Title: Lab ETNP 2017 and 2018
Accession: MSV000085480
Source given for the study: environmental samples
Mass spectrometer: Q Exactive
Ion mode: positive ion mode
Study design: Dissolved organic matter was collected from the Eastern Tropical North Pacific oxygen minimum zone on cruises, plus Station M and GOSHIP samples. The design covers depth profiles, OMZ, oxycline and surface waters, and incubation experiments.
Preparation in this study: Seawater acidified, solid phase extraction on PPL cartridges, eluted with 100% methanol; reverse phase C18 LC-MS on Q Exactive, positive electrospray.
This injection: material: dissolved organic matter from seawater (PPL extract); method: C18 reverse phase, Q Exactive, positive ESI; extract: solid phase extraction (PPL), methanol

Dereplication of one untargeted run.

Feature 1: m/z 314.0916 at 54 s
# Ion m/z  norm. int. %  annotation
97.0285  53.2  C5H5O2+
109.0763  4.2
136.0618  100.0  C5H6N5+
143.0169  5.5  C6H7O2S+
164.0575  4.8  C6H6N5O+
178.0732  3.9  C7H8N5O+
255.1356  4.4
296.0826  6.3
314.0909  15.1  C11H16N5O4S+ precursor
ID: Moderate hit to 5'-Deoxy-5'-(methylsulfinyl)adenosine, CS(=O)CC1OC(n2cnc3c(N)ncnc32)C(O)C1O; C11H15N5O4S as [M+H]+. The formula is firmer than the structure. (Nucleosides, nucleotides, and analogues / 5'-deoxyribonucleosides)

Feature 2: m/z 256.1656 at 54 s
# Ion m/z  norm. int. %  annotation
152.1069  5.1  C9H14NO+
164.1070  54.2  C10H14NO+ (loss of C2H8N2O2)
180.1018  18.3  C10H14NO2+ (loss of C2H8N2O)
182.1178  12.0  C10H16NO2+ (loss of C2H6N2O)
197.1284  20.7  C10H17N2O2+ (loss of C2H5NO)
225.1240  7.6  C11H17N2O3+ (loss of CH5N)
232.9272  7.2
239.1389  100.0  C12H19N2O3+ (loss of NH3)
250.9370  3.0
256.1643  64.3  C12H22N3O3+ precursor
ID: Composition C12H22N3O3+; not identified further. Confidence 0.99.

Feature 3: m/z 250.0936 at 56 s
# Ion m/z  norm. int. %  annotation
148.0616  15.2  C6H6N5+
186.0778  4.0
204.0878  4.4  C9H10N5O+ (loss of CH2O2)
232.0830  100.0  C10H10N5O2+ (loss of H2O)
250.0921  43.3  C10H12N5O3+ precursor
ID: Ion C10H12N5O3+, likely [M+H]+ of C10H11N5O3; structure open. Confidence 0.97.
Ranked candidates for C10H11N5O3 [M+H]+: O=C(O)C(=CCNc1ncnc2nc[nH]c12)CO (in silico): 8%; 8,5'-Cyclo-2'-deoxyadenosine, Nc1ncnc2c1nc1n2C2CC(O)C(O2)C1O: 6%; not listed: 86%

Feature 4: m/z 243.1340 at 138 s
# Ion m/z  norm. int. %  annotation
100.1122  6.8  C6H14N+
139.0866  100.0  C7H11N2O+
140.0705  9.2  C7H10NO2+
163.0867  17.8  C9H11N2O+ (loss of C2H8O3)
181.0974  21.9  C9H13N2O2+ (loss of C2H6O2)
183.1137  4.2  C9H15N2O2+ (loss of C2H4O2)
201.1234  70.5  C9H17N2O3+ (loss of C2H2O)
225.1243  3.6
ID: Ion C11H19N2O4+, likely [M+H]+ of C11H18N2O4; structure open. Confidence 0.82.

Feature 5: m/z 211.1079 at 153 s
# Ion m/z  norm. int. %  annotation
137.0705  3.2
169.0972  100.0  C8H13N2O2+ (loss of C2H2O)
179.0816  9.4  C9H11N2O2+ (loss of CH4O)
193.0972  10.4  C10H13N2O2+ (loss of H2O)
211.1086  9.5  C10H15N2O3+ precursor
ID: Composition C10H15N2O3+; not identified further. Confidence 1.00.

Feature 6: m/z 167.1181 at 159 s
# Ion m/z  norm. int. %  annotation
81.0700  2.4
84.9598  69.1
94.0653  4.2  C6H8N+ (loss of C3H7NO)
102.9703  16.1
108.0558  5.7
108.0808  20.3  C7H10N+ (loss of C2H5NO)
109.0649  4.5  C7H9O+ (loss of C2H6N2)
109.0762  3.2  C6H9N2+ (loss of C3H6O)
111.0917  14.6  C6H11N2+ (loss of C3H4O)
112.0758  14.5  C6H10NO+ (loss of C3H5N)
120.9809  9.2
124.0995  6.5
125.0709  3.3  C6H9N2O+ (loss of C3H6)
125.1073  35.4  C7H13N2+ (loss of C2H2O)
126.0913  31.4  C7H12NO+ (loss of C2H3N)
143.9969  5.3
149.0824  11.3
149.1075  73.0  C9H13N2+ (loss of H2O)
150.0912  3.1  C9H12NO+ (loss of NH3)
167.1180  100.0  C9H15N2O+ precursor
ID: Composition C9H15N2O+; not identified further. Confidence 0.95.

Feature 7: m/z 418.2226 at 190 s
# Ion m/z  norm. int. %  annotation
110.0967  6.5  C7H12N+
152.0568  2.0
164.1435  52.8  C11H18N+
400.1577  1.6
400.2132  24.0  C23H30NO5+ (loss of H2O)
418.2236  100.0  C23H32NO6+ precursor
ID: Composition C23H32NO6+; not identified further. Confidence 0.96.

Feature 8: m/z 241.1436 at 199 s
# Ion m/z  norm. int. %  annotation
93.0699  10.4  C7H9+
97.0648  4.8  C6H9O+
107.0852  4.0  C8H11+
119.0856  7.0  C9H11+
121.0648  22.4  C8H9O+
121.1012  14.3  C9H13+
123.0803  4.0  C8H11O+
135.0804  7.6  C9H11O+
135.1169  5.2  C10H15+
139.0755  9.3
141.1022  3.9
147.0807  5.0  C10H11O+ (loss of C3H10O3)
149.0598  4.9
149.0961  9.1  C10H13O+ (loss of C3H8O3)
159.1168  18.4  C12H15+ (loss of CH6O4)
161.0961  56.9  C11H13O+ (loss of C2H8O3)
163.1118  10.2  C11H15O+ (loss of C2H6O3)
165.0911  9.0  C10H13O2+ (loss of C3H8O2)
167.0705  6.0
172.0882  9.1
175.1117  16.4  C12H15O+ (loss of CH6O3)
177.1273  31.5  C12H17O+ (loss of CH2O2 + H2O)
185.0810  4.6
187.1117  73.1  C13H15O+ (loss of 3 H2O)
205.1224  100.0  C13H17O2+ (loss of 2 H2O)
223.1323  34.9  C13H19O3+ (loss of H2O)
224.1285  5.8
241.1401  16.4
ID: Level 3: related to the [M+H]+ ion of 5,8-Dihydroxy-3,5,8-trimethyl-4a,5,6,7,7a,8,9,9a-octahydroazuleno[6,5-b]furan-2(4H)-one, CC1=C2CC3C(CCC3(C)O)C(C)(O)CC2OC1=O, with -C2H2 (-26.0157 Da). Ion C13H21O4+, neutral C13H20O4. The link is tentative.

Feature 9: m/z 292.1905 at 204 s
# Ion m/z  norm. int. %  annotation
105.0698  0.6  C8H9+
109.0646  0.6  C7H9O+
124.0756  0.8  C7H10NO+
134.0959  0.5  C9H12N+
135.0628  0.6
138.0910  0.6  C8H12NO+
174.1278  0.8  C12H16N+
176.1077  0.6  C11H14NO+
176.1433  0.6  C12H18N+
178.0876  0.6
220.1335  0.7  C13H18NO2+ (loss of C4H8O)
232.1325  1.5  C14H18NO2+ (loss of C3H8O)
233.1282  0.5
239.1279  0.6
246.1857  5.7  C16H24NO+ (loss of CH2O2)
247.1101  0.6
247.1438  2.3
251.1382  0.6
256.1691  1.9  C17H22NO+ (loss of 2 H2O)
274.1470  3.9
274.1811  5.0  C17H24NO2+ (loss of H2O)
275.1110  1.5
275.1397  3.3
292.1906  100.0  C17H26NO3+ precursor
ID: Composition C17H26NO3+; not identified further. Confidence 0.94.

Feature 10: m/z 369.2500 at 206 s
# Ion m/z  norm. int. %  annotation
98.0964  100.0  C6H12N+
100.0757  7.0  C5H10NO+
111.0441  14.0  C6H7O2+
126.0549  3.9
128.0704  12.5  C6H10NO2+
144.0654  4.9  C6H10NO3+
208.1330  22.9  C12H18NO2+
225.1599  40.4  C12H21N2O2+
352.1412  3.6
ID: Ion formula probably C18H33N4O4+. Confidence 0.79.
Ranked candidates for C18H32N4O4 [M+H]+: NC(=O)CCCCC(=O)NC1(NC(=O)CCCCC(N)=O)CCCCC1 (in silico): 14%; not listed: 86%

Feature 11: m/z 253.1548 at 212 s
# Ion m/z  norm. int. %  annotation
119.0855  9.4  C9H11+
124.0754  5.0  C7H10NO+
145.1015  5.2  C11H13+
147.0807  3.6
147.1172  3.0
149.0966  3.4
152.0707  100.0  C8H10NO2+
153.0916  3.2
158.0732  3.8
161.0967  3.4
173.0961  9.4  C12H13O+ (loss of CH8N2O2)
175.1108  5.7  C12H15O+ (loss of CH6N2O2)
190.1226  12.0  C12H16NO+ (loss of CH5NO2)
208.1334  46.9  C12H18NO2+ (loss of CH3NO)
217.1219  5.9
218.1178  26.5  C13H16NO2+ (loss of H2O + NH3)
235.0981  6.0
235.1459  15.2
236.1281  32.0  C13H18NO3+ (loss of NH3)
253.1554  58.7  C13H21N2O3+ precursor
ID: Ion formula probably C13H21N2O3+. Confidence 0.88.

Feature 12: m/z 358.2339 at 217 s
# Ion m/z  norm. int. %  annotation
83.0857  4.0
86.0601  8.0  C4H8NO+
98.0600  3.4
100.0755  4.5  C5H10NO+
100.1121  11.5  C6H14N+
111.0441  4.7  C6H7O2+
114.0550  43.6  C5H8NO2+
126.0550  7.1  C6H8NO2+
128.0705  7.3  C6H10NO2+
168.1382  8.4  C10H18NO+
182.1541  12.0  C11H20NO+
195.1498  3.1
196.1333  100.0  C11H18NO2+
210.1490  27.4  C12H20NO2+
213.1598  10.4  C11H21N2O2+
214.1437  7.9  C11H20NO3+
231.1703  8.7  C11H23N2O3+
244.2035  3.1
305.1386  3.1
323.1517  3.0
323.1964  53.2  C17H27N2O4+ (loss of H2O + NH3)
340.2243  13.3  C17H30N3O4+ (loss of H2O)
341.2066  12.8  C17H29N2O5+ (loss of NH3)
ID: Ion C17H32N3O5+, likely [M+H]+ of C17H31N3O5; structure open. Confidence 0.95.
